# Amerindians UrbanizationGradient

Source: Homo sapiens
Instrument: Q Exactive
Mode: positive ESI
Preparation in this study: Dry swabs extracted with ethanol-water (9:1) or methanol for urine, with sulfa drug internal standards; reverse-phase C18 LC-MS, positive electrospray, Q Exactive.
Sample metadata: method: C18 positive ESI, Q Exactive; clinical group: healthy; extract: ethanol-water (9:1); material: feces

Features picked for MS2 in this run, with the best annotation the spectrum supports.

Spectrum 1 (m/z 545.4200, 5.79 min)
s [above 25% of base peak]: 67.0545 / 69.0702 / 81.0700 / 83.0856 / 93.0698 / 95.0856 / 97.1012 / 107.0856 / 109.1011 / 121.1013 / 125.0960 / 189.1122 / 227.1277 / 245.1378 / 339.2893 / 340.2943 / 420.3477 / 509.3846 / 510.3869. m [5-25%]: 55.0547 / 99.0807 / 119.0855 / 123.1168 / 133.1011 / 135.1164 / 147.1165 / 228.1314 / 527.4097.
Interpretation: Composition C34H57O5+; not identified further. Confidence 0.91.
Peak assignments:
- m/z 55.0547 C4H7+
- m/z 67.0545 C5H7+
- m/z 69.0702 C5H9+
- m/z 81.0700 C6H9+
- m/z 83.0856 C6H11+
- m/z 93.0698 C7H9+
- m/z 95.0856 C7H11+
- m/z 97.1012 C7H13+
- m/z 99.0807 C6H11O+
- m/z 107.0856 C8H11+
- m/z 109.1011 C8H13+
- m/z 119.0855 C9H11+
- m/z 121.1013 C9H13+
- m/z 123.1168 C9H15+
- m/z 125.0960 C8H13O+
- m/z 133.1011 C10H13+
- m/z 135.1164 C10H15+
- m/z 147.1165 C11H15+
- m/z 189.1122 C9H17O4+
- m/z 227.1277 C12H19O4+
- m/z 245.1378 C12H21O5+
- m/z 339.2893 C21H39O3+
- m/z 527.4097 C34H55O4+

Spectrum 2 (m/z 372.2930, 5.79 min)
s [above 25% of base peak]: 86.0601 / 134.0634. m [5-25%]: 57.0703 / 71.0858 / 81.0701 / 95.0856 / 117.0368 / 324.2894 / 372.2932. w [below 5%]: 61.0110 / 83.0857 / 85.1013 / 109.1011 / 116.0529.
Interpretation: Level 3: related to the [M+H]+ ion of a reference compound, CCCCCCCCCCCCCCCC(=O)NCCCCC(=O)O, with +S -O (+15.9772 Da). That gives C21H41NO2S ([M+H]+). Treat the relationship as a lead only.
Peak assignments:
- m/z 57.0703 C4H9+
- m/z 71.0858 C5H11+
- m/z 81.0701 C6H9+
- m/z 83.0857 C6H11+
- m/z 85.1013 C6H13+
- m/z 86.0601 C4H8NO+
- m/z 95.0856 C7H11+
- m/z 109.1011 C8H13+
- m/z 116.0529 C5H10NS+
- m/z 117.0368 C5H9OS+
- m/z 134.0634 C5H12NOS+
- m/z 372.2932 C21H42NO2S+ (precursor)

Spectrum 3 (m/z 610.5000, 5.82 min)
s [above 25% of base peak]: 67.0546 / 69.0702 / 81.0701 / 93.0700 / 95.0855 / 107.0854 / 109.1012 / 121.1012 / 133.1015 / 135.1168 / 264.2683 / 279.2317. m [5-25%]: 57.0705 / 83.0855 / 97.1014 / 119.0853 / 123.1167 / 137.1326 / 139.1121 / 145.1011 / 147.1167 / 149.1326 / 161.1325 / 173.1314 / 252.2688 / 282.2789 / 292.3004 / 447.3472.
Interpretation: Composition C36H68NO6+; not identified further. Confidence 0.92.
Peak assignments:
- m/z 57.0705 C4H9+
- m/z 67.0546 C5H7+
- m/z 69.0702 C5H9+
- m/z 81.0701 C6H9+
- m/z 83.0855 C6H11+
- m/z 93.0700 C7H9+
- m/z 95.0855 C7H11+
- m/z 97.1014 C7H13+
- m/z 107.0854 C8H11+
- m/z 109.1012 C8H13+
- m/z 119.0853 C9H11+
- m/z 121.1012 C9H13+
- m/z 123.1167 C9H15+
- m/z 133.1015 C10H13+
- m/z 135.1168 C10H15+
- m/z 137.1326 C10H17+
- m/z 139.1121 C9H15O+
- m/z 145.1011 C11H13+
- m/z 147.1167 C11H15+
- m/z 149.1326 C11H17+
- m/z 161.1325 C12H17+
- m/z 252.2688 C17H34N+
- m/z 264.2683 C18H34N+
- m/z 279.2317 C18H31O2+
- m/z 282.2789 C18H36NO+
- m/z 292.3004 C20H38N+
